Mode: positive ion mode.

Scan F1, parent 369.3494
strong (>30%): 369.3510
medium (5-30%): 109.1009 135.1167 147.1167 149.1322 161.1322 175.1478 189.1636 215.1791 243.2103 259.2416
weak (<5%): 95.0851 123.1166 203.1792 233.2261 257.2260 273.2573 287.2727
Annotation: Ion formula C27H45+; adduct and structure open. Retention 1690 s.
Peaks: 369.3510 = C27H45+ precursor; 287.2727 = C21H35+ (C6H10 lost); 273.2573 = C20H33+ (C7H12 lost); 259.2416 = C19H31+ (C8H14 lost); 257.2260 = C19H29+ (C8H16 lost); 243.2103 = C18H27+ (C9H18 lost); 233.2261 = C17H29+ (C10H16 lost); 215.1791 = C16H23+ (C11H22 lost); 203.1792 = C15H23+ (C12H22 lost); 189.1636 = C14H21+ (C13H24 lost); 175.1478 = C13H19+ (C14H26 lost); 161.1322 = C12H17+; 149.1322 = C11H17+; 147.1167 = C11H15+; 135.1167 = C10H15+; 123.1166 = C9H15+; 109.1009 = C8H13+; 95.0851 = C7H11+

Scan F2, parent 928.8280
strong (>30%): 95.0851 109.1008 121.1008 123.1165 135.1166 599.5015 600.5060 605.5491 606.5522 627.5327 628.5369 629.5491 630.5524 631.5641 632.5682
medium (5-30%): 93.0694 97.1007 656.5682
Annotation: Level 3: TG 56:4 | C59H106O6 | [M+NH4]+. Retention 1691 s.
Peaks: 631.5641 = C41H75O4+; 629.5491 = C41H73O4+; 627.5327 = C41H71O4+; 605.5491 = C39H73O4+; 599.5015 = C39H67O4+; 135.1166 = C10H15+; 123.1165 = C9H15+; 121.1008 = C9H13+; 109.1008 = C8H13+; 97.1007 = C7H13+; 95.0851 = C7H11+; 93.0694 = C7H9+

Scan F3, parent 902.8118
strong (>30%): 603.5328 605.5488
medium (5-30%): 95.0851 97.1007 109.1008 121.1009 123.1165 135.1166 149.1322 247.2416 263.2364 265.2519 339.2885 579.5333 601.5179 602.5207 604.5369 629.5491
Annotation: [M+NH4]+ of TG 54:3, C57H104O6 (rule-based lipid annotation). Retention 1697 s.
Peaks: 629.5491 = C41H73O4+; 605.5488 = C39H73O4+; 603.5328 = C39H71O4+; 601.5179 = C39H69O4+; 579.5333 = C37H71O4+; 339.2885 = C21H39O3+; 265.2519 = C18H33O+; 263.2364 = C18H31O+; 247.2416 = C18H31+; 149.1322 = C11H17+; 135.1166 = C10H15+; 123.1165 = C9H15+; 121.1009 = C9H13+; 109.1008 = C8H13+; 97.1007 = C7H13+; 95.0851 = C7H11+

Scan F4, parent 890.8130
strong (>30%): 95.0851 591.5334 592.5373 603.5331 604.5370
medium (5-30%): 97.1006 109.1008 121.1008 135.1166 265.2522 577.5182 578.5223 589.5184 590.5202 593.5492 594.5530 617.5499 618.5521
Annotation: [M+NH4]+ of TG 53:2, C56H104O6 (rule-based lipid annotation). Retention 1698 s.
Peaks: 617.5499 = C40H73O4+; 603.5331 = C39H71O4+; 593.5492 = C38H73O4+; 591.5334 = C38H71O4+; 589.5184 = C38H69O4+; 577.5182 = C37H69O4+; 265.2522 = C18H33O+; 135.1166 = C10H15+; 121.1008 = C9H13+; 109.1008 = C8H13+; 97.1006 = C7H13+; 95.0851 = C7H11+

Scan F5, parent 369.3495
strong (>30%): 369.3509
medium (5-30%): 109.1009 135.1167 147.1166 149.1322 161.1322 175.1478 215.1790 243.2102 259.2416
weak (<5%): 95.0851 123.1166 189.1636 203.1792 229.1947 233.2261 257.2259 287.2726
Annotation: Ion formula C27H45+; adduct and structure open. Retention 1701 s.
Peaks: 369.3509 = C27H45+ precursor; 287.2726 = C21H35+ (C6H10 lost); 259.2416 = C19H31+ (C8H14 lost); 257.2259 = C19H29+ (C8H16 lost); 243.2102 = C18H27+ (C9H18 lost); 233.2261 = C17H29+ (C10H16 lost); 229.1947 = C17H25+ (C10H20 lost); 215.1790 = C16H23+ (C11H22 lost); 203.1792 = C15H23+ (C12H22 lost); 189.1636 = C14H21+ (C13H24 lost); 175.1478 = C13H19+ (C14H26 lost); 161.1322 = C12H17+; 149.1322 = C11H17+; 147.1166 = C11H15+; 135.1167 = C10H15+; 123.1166 = C9H15+; 109.1009 = C8H13+; 95.0851 = C7H11+

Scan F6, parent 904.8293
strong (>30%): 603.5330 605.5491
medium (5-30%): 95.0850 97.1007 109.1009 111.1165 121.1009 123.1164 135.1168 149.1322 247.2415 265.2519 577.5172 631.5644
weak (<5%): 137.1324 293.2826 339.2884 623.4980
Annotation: triacylglycerol; TG 54:2; C57H106O6; [M+NH4]+. Retention 1702 s.
Peaks: 631.5644 = C41H75O4+; 605.5491 = C39H73O4+; 603.5330 = C39H71O4+; 577.5172 = C37H69O4+; 339.2884 = C21H39O3+; 293.2826 = C20H37O+; 265.2519 = C18H33O+; 247.2415 = C18H31+; 149.1322 = C11H17+; 135.1168 = C10H15+; 123.1164 = C9H15+; 121.1009 = C9H13+; 111.1165 = C8H15+; 109.1009 = C8H13+; 97.1007 = C7H13+; 95.0850 = C7H11+

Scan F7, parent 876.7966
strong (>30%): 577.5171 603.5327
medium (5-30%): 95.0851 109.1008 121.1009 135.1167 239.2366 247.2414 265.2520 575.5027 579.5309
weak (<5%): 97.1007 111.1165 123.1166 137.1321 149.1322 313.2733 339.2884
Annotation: Lipid: TG 52:2 (C55H102O6, [M+NH4]+). Sum composition; the individual chains are not resolved. Retention 1703 s.
Peaks: 603.5327 = C39H71O4+; 577.5171 = C37H69O4+; 575.5027 = C37H67O4+; 265.2520 = C18H33O+; 247.2414 = C18H31+; 239.2366 = C16H31O+; 135.1167 = C10H15+; 123.1166 = C9H15+; 121.1009 = C9H13+; 109.1008 = C8H13+; 97.1007 = C7H13+; 95.0851 = C7H11+

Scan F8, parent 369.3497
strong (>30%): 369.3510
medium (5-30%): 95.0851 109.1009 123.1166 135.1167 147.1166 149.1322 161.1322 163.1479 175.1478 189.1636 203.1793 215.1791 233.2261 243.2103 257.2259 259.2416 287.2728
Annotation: Ion formula C27H45+; adduct and structure open. Retention 1712 s.
Peaks: 369.3510 = C27H45+ precursor; 287.2728 = C21H35+ (C6H10 lost); 259.2416 = C19H31+ (C8H14 lost); 257.2259 = C19H29+ (C8H16 lost); 243.2103 = C18H27+ (C9H18 lost); 233.2261 = C17H29+ (C10H16 lost); 215.1791 = C16H23+ (C11H22 lost); 203.1793 = C15H23+ (C12H22 lost); 189.1636 = C14H21+ (C13H24 lost); 175.1478 = C13H19+ (C14H26 lost); 163.1479 = C12H19+; 161.1322 = C12H17+; 149.1322 = C11H17+; 147.1166 = C11H15+; 135.1167 = C10H15+; 123.1166 = C9H15+; 109.1009 = C8H13+; 95.0851 = C7H11+

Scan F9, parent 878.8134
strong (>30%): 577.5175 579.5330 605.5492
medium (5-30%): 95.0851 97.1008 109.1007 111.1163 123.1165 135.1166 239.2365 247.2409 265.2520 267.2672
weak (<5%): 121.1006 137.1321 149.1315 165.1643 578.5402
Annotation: Level 3: TG 52:1 | C55H104O6 | [M+NH4]+. Retention 1714 s.
Peaks: 605.5492 = C39H73O4+; 579.5330 = C37H71O4+; 577.5175 = C37H69O4+; 267.2672 = C18H35O+; 265.2520 = C18H33O+; 247.2409 = C18H31+; 239.2365 = C16H31O+; 137.1321 = C10H17+; 135.1166 = C10H15+; 123.1165 = C9H15+; 121.1006 = C9H13+; 111.1163 = C8H15+; 109.1007 = C8H13+; 97.1008 = C7H13+; 95.0851 = C7H11+

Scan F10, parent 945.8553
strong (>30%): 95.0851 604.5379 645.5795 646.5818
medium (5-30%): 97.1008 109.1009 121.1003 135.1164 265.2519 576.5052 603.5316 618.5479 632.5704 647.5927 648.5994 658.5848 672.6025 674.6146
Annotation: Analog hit: TG 56:4 | [M+NH4]+ | delta +17.0265 | +H3N. Ion formula C59H113N2O6+. The formula is firmer than the structure. Retention 1717 s.
Peaks: 632.5704 = C41H76O4+•; 603.5316 = C39H71O4+; 265.2519 = C18H33O+; 135.1164 = C10H15+; 121.1003 = C9H13+; 109.1009 = C8H13+; 97.1008 = C7H13+; 95.0851 = C7H11+

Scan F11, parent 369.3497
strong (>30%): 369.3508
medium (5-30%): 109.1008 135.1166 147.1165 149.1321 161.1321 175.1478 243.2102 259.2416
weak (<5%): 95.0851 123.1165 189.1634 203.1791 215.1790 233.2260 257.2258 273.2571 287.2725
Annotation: Ion formula C27H45+; adduct and structure open. Retention 1720 s.
Peaks: 369.3508 = C27H45+ precursor; 287.2725 = C21H35+ (C6H10 lost); 273.2571 = C20H33+ (C7H12 lost); 259.2416 = C19H31+ (C8H14 lost); 257.2258 = C19H29+ (C8H16 lost); 243.2102 = C18H27+ (C9H18 lost); 233.2260 = C17H29+ (C10H16 lost); 215.1790 = C16H23+ (C11H22 lost); 203.1791 = C15H23+ (C12H22 lost); 189.1634 = C14H21+ (C13H24 lost); 175.1478 = C13H19+ (C14H26 lost); 161.1321 = C12H17+; 149.1321 = C11H17+; 147.1165 = C11H15+; 135.1166 = C10H15+; 123.1165 = C9H15+; 109.1008 = C8H13+; 95.0851 = C7H11+

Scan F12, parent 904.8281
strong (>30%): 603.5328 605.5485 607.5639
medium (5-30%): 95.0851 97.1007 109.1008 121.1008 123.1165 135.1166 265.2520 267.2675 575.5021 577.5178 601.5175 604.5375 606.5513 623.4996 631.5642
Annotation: [M+NH4]+ of TG 54:2, C57H106O6 (rule-based lipid annotation). Retention 1722 s.
Peaks: 631.5642 = C41H75O4+; 607.5639 = C39H75O4+; 605.5485 = C39H73O4+; 603.5328 = C39H71O4+; 577.5178 = C37H69O4+; 575.5021 = C37H67O4+; 267.2675 = C18H35O+; 265.2520 = C18H33O+; 135.1166 = C10H15+; 123.1165 = C9H15+; 121.1008 = C9H13+; 109.1008 = C8H13+; 97.1007 = C7H13+; 95.0851 = C7H11+

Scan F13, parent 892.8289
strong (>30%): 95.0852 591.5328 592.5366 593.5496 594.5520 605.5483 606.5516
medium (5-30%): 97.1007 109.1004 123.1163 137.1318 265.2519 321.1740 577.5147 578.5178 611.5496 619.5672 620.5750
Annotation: [M+NH4]+ of TG 53:1, C56H106O6 (rule-based lipid annotation). Retention 1724 s.
Peaks: 605.5483 = C39H73O4+; 593.5496 = C38H73O4+; 591.5328 = C38H71O4+; 265.2519 = C18H33O+; 137.1318 = C10H17+; 123.1163 = C9H15+; 109.1004 = C8H13+; 97.1007 = C7H13+; 95.0852 = C7H11+

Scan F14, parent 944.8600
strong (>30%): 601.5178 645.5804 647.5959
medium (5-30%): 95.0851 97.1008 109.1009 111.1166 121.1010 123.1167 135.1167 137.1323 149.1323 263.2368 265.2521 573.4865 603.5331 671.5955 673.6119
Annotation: Lipid: TG 57:3 (C60H110O6, [M+NH4]+). Retention 1732 s.
Peaks: 673.6119 = C44H81O4+; 671.5955 = C44H79O4+; 647.5959 = C42H79O4+; 645.5804 = C42H77O4+; 603.5331 = C39H71O4+; 601.5178 = C39H69O4+; 573.4865 = C37H65O4+; 265.2521 = C18H33O+; 263.2368 = C18H31O+; 149.1323 = C11H17+; 137.1323 = C10H17+; 135.1167 = C10H15+; 123.1167 = C9H15+; 121.1010 = C9H13+; 111.1166 = C8H15+; 109.1009 = C8H13+; 97.1008 = C7H13+; 95.0851 = C7H11+

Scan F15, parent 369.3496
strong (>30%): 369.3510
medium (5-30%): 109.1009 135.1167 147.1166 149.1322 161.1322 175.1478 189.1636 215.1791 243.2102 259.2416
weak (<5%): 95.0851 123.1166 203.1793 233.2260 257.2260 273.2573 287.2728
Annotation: Ion formula C27H45+; adduct and structure open. Retention 1734 s.
Peaks: 369.3510 = C27H45+ precursor; 287.2728 = C21H35+ (C6H10 lost); 273.2573 = C20H33+ (C7H12 lost); 259.2416 = C19H31+ (C8H14 lost); 257.2260 = C19H29+ (C8H16 lost); 243.2102 = C18H27+ (C9H18 lost); 233.2260 = C17H29+ (C10H16 lost); 215.1791 = C16H23+ (C11H22 lost); 203.1793 = C15H23+ (C12H22 lost); 189.1636 = C14H21+ (C13H24 lost); 175.1478 = C13H19+ (C14H26 lost); 161.1322 = C12H17+; 149.1322 = C11H17+; 147.1166 = C11H15+; 135.1167 = C10H15+; 123.1166 = C9H15+; 109.1009 = C8H13+; 95.0851 = C7H11+

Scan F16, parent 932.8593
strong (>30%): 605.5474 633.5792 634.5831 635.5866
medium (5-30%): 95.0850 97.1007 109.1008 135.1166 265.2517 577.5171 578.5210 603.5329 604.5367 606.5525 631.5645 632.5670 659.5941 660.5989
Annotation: [M+NH4]+ of TG 56:2, C59H110O6 (rule-based lipid annotation). Sum composition; the individual chains are not resolved. Retention 1739 s.
Peaks: 659.5941 = C43H79O4+; 633.5792 = C41H77O4+; 631.5645 = C41H75O4+; 605.5474 = C39H73O4+; 603.5329 = C39H71O4+; 577.5171 = C37H69O4+; 265.2517 = C18H33O+; 135.1166 = C10H15+; 109.1008 = C8H13+; 97.1007 = C7H13+; 95.0850 = C7H11+

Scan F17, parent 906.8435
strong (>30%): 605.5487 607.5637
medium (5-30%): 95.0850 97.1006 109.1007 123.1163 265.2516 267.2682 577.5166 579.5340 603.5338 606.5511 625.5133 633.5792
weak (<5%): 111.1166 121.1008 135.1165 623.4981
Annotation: Level 3: TG 54:1 | C57H108O6 | [M+NH4]+. Only the total of carbons and double bonds is known. Retention 1740 s.
Peaks: 633.5792 = C41H77O4+; 607.5637 = C39H75O4+; 605.5487 = C39H73O4+; 579.5340 = C37H71O4+; 577.5166 = C37H69O4+; 267.2682 = C18H35O+; 265.2516 = C18H33O+; 123.1163 = C9H15+; 121.1008 = C9H13+; 111.1166 = C8H15+; 109.1007 = C8H13+; 97.1006 = C7H13+; 95.0850 = C7H11+

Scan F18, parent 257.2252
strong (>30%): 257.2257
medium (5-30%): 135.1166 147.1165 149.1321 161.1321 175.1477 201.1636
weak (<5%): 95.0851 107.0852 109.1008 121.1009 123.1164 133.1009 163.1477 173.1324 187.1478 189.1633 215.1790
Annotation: Ion formula C19H29+; adduct and structure open. Likely class: Steroids and steroid derivatives. Retention 1741 s.
Peaks: 257.2257 = C19H29+ precursor; 215.1790 = C16H23+ (C3H6 lost); 201.1636 = C15H21+ (C4H8 lost); 189.1633 = C14H21+ (C5H8 lost); 187.1478 = C14H19+ (C5H10 lost); 175.1477 = C13H19+ (C6H10 lost); 173.1324 = C13H17+ (C6H12 lost); 163.1477 = C12H19+ (C7H10 lost); 161.1321 = C12H17+ (C7H12 lost); 149.1321 = C11H17+ (C8H12 lost); 147.1165 = C11H15+ (C8H14 lost); 135.1166 = C10H15+ (C9H14 lost); 133.1009 = C10H13+ (C9H16 lost); 123.1164 = C9H15+ (C10H14 lost); 121.1009 = C9H13+ (C10H16 lost); 109.1008 = C8H13+ (C11H16 lost); 107.0852 = C8H11+ (C11H18 lost); 95.0851 = C7H11+ (C12H18 lost)

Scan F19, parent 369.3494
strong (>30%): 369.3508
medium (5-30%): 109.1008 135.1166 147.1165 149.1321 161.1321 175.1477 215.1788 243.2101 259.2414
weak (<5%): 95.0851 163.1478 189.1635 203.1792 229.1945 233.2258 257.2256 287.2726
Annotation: Ion formula C27H45+; adduct and structure open. Retention 1742 s.
Peaks: 369.3508 = C27H45+ precursor; 287.2726 = C21H35+ (C6H10 lost); 259.2414 = C19H31+ (C8H14 lost); 257.2256 = C19H29+ (C8H16 lost); 243.2101 = C18H27+ (C9H18 lost); 233.2258 = C17H29+ (C10H16 lost); 229.1945 = C17H25+ (C10H20 lost); 215.1788 = C16H23+ (C11H22 lost); 203.1792 = C15H23+ (C12H22 lost); 189.1635 = C14H21+ (C13H24 lost); 175.1477 = C13H19+ (C14H26 lost); 163.1478 = C12H19+; 161.1321 = C12H17+; 149.1321 = C11H17+; 147.1165 = C11H15+; 135.1166 = C10H15+; 109.1008 = C8H13+; 95.0851 = C7H11+

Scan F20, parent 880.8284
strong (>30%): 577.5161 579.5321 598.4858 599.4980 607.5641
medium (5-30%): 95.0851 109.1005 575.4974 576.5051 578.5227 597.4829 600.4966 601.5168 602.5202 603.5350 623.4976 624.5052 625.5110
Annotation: Level 3: TG 52:0 | C55H106O6 | [M+NH4]+. Retention 1743 s.
Peaks: 607.5641 = C39H75O4+; 579.5321 = C37H71O4+; 109.1005 = C8H13+; 95.0851 = C7H11+

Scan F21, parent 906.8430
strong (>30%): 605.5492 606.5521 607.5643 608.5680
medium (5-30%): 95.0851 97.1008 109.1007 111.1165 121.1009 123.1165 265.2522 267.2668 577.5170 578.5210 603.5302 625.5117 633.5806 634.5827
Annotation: [M+NH4]+ of TG 54:1, C57H108O6 (rule-based lipid annotation). Retention 1749 s.
Peaks: 633.5806 = C41H77O4+; 607.5643 = C39H75O4+; 605.5492 = C39H73O4+; 577.5170 = C37H69O4+; 267.2668 = C18H35O+; 265.2522 = C18H33O+; 123.1165 = C9H15+; 121.1009 = C9H13+; 111.1165 = C8H15+; 109.1007 = C8H13+; 97.1008 = C7H13+; 95.0851 = C7H11+

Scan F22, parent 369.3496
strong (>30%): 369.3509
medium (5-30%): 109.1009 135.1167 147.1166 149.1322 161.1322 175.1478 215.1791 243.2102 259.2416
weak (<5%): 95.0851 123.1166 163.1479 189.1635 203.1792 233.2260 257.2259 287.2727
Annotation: Ion formula C27H45+; adduct and structure open. Likely class: Steroids and steroid derivatives. Retention 1752 s.
Peaks: 369.3509 = C27H45+ precursor; 287.2727 = C21H35+ (C6H10 lost); 259.2416 = C19H31+ (C8H14 lost); 257.2259 = C19H29+ (C8H16 lost); 243.2102 = C18H27+ (C9H18 lost); 233.2260 = C17H29+ (C10H16 lost); 215.1791 = C16H23+ (C11H22 lost); 203.1792 = C15H23+ (C12H22 lost); 189.1635 = C14H21+ (C13H24 lost); 175.1478 = C13H19+ (C14H26 lost); 163.1479 = C12H19+; 161.1322 = C12H17+; 149.1322 = C11H17+; 147.1166 = C11H15+; 135.1167 = C10H15+; 123.1166 = C9H15+; 109.1009 = C8H13+; 95.0851 = C7H11+

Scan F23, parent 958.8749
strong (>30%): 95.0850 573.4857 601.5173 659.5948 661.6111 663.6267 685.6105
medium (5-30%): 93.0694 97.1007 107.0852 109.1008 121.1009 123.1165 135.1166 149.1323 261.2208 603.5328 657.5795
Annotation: Level 3: TG 58:3 | C61H112O6 | [M+NH4]+. Retention 1760 s.
Peaks: 685.6105 = C45H81O4+; 663.6267 = C43H83O4+; 661.6111 = C43H81O4+; 659.5948 = C43H79O4+; 657.5795 = C43H77O4+; 603.5328 = C39H71O4+; 601.5173 = C39H69O4+; 573.4857 = C37H65O4+; 261.2208 = C18H29O+; 149.1323 = C11H17+; 135.1166 = C10H15+; 123.1165 = C9H15+; 121.1009 = C9H13+; 109.1008 = C8H13+; 107.0852 = C8H11+; 97.1007 = C7H13+; 95.0850 = C7H11+; 93.0694 = C7H9+

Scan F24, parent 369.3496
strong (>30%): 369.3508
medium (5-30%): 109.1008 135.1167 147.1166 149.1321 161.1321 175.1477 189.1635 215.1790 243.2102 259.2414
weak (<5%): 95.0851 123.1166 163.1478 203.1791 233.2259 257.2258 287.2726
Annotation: Ion formula C27H45+; adduct and structure open. Likely class: Steroids and steroid derivatives. Retention 1761 s.
Peaks: 369.3508 = C27H45+ precursor; 287.2726 = C21H35+ (C6H10 lost); 259.2414 = C19H31+ (C8H14 lost); 257.2258 = C19H29+ (C8H16 lost); 243.2102 = C18H27+ (C9H18 lost); 233.2259 = C17H29+ (C10H16 lost); 215.1790 = C16H23+ (C11H22 lost); 203.1791 = C15H23+ (C12H22 lost); 189.1635 = C14H21+ (C13H24 lost); 175.1477 = C13H19+ (C14H26 lost); 163.1478 = C12H19+; 161.1321 = C12H17+; 149.1321 = C11H17+; 147.1166 = C11H15+; 135.1167 = C10H15+; 123.1166 = C9H15+; 109.1008 = C8H13+; 95.0851 = C7H11+

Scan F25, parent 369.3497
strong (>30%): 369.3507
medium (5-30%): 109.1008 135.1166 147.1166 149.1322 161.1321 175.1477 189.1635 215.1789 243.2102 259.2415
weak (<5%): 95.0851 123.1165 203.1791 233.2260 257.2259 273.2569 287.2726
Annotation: Ion formula C27H45+; adduct and structure open. Retention 1771 s.
Peaks: 369.3507 = C27H45+ precursor; 287.2726 = C21H35+ (C6H10 lost); 273.2569 = C20H33+ (C7H12 lost); 259.2415 = C19H31+ (C8H14 lost); 257.2259 = C19H29+ (C8H16 lost); 243.2102 = C18H27+ (C9H18 lost); 233.2260 = C17H29+ (C10H16 lost); 215.1789 = C16H23+ (C11H22 lost); 203.1791 = C15H23+ (C12H22 lost); 189.1635 = C14H21+ (C13H24 lost); 175.1477 = C13H19+ (C14H26 lost); 161.1321 = C12H17+; 149.1322 = C11H17+; 147.1166 = C11H15+; 135.1166 = C10H15+; 123.1165 = C9H15+; 109.1008 = C8H13+; 95.0851 = C7H11+

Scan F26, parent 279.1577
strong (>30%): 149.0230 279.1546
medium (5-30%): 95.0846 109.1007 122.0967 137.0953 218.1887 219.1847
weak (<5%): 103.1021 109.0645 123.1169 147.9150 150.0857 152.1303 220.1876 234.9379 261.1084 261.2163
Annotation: Ion C16H23O4+, likely [M+H]+ of C16H22O4; structure open. Retention 1779 s.
Peaks: 149.0230 = C8H5O3+ (C8H18O lost); 137.0953 = C9H13O+ (C7H10O3 lost); 109.1007 = C8H13+ (C8H10O4 lost); 95.0846 = C7H11+ (C9H12O4 lost)
Candidates for C16H22O4 [M+H]+, with the chance of each: Dibutyl phthalate, CCCCOC(=O)c1ccccc1C(=O)OCCCC (30%); Diisobutyl phthalate, CC(C)COC(=O)c1ccccc1C(=O)OCC(C)C (7%); MEHP, CCCCC(CC)COC(=O)c1ccccc1C(=O)O (7%); Octyl hydrogen phthalate, CCCCCCCCOC(=O)c1ccccc1C(=O)O (4%); something else (52%)

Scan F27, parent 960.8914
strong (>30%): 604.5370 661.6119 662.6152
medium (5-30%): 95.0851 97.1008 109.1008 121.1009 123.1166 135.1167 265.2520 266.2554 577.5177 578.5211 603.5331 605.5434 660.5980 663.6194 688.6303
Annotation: [M+NH4]+ of TG 58:2, C61H114O6 (rule-based lipid annotation). Retention 1780 s.
Peaks: 661.6119 = C43H81O4+; 603.5331 = C39H71O4+; 577.5177 = C37H69O4+; 265.2520 = C18H33O+; 135.1167 = C10H15+; 123.1166 = C9H15+; 121.1009 = C9H13+; 109.1008 = C8H13+; 97.1008 = C7H13+; 95.0851 = C7H11+

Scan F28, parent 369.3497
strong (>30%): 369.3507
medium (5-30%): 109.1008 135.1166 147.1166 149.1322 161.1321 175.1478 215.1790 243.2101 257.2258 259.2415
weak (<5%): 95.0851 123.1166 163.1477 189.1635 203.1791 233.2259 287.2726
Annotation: Ion formula C27H45+; adduct and structure open. Retention 1782 s.
Peaks: 369.3507 = C27H45+ precursor; 287.2726 = C21H35+ (C6H10 lost); 259.2415 = C19H31+ (C8H14 lost); 257.2258 = C19H29+ (C8H16 lost); 243.2101 = C18H27+ (C9H18 lost); 233.2259 = C17H29+ (C10H16 lost); 215.1790 = C16H23+ (C11H22 lost); 203.1791 = C15H23+ (C12H22 lost); 189.1635 = C14H21+ (C13H24 lost); 175.1478 = C13H19+ (C14H26 lost); 163.1477 = C12H19+; 161.1321 = C12H17+; 149.1322 = C11H17+; 147.1166 = C11H15+; 135.1166 = C10H15+; 123.1166 = C9H15+; 109.1008 = C8H13+; 95.0851 = C7H11+

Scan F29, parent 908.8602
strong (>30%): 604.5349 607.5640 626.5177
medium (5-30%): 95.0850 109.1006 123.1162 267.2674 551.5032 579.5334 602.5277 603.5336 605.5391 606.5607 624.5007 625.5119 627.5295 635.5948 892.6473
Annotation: Level 3: TG 54:0 | C57H110O6 | [M+NH4]+. Retention 1786 s.
Peaks: 635.5948 = C41H79O4+; 607.5640 = C39H75O4+; 579.5334 = C37H71O4+; 551.5032 = C35H67O4+; 267.2674 = C18H35O+; 123.1162 = C9H15+; 109.1006 = C8H13+; 95.0850 = C7H11+

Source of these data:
Organism or sample type: Homo sapiens
Instrument: LTQ Velos ETD
Sample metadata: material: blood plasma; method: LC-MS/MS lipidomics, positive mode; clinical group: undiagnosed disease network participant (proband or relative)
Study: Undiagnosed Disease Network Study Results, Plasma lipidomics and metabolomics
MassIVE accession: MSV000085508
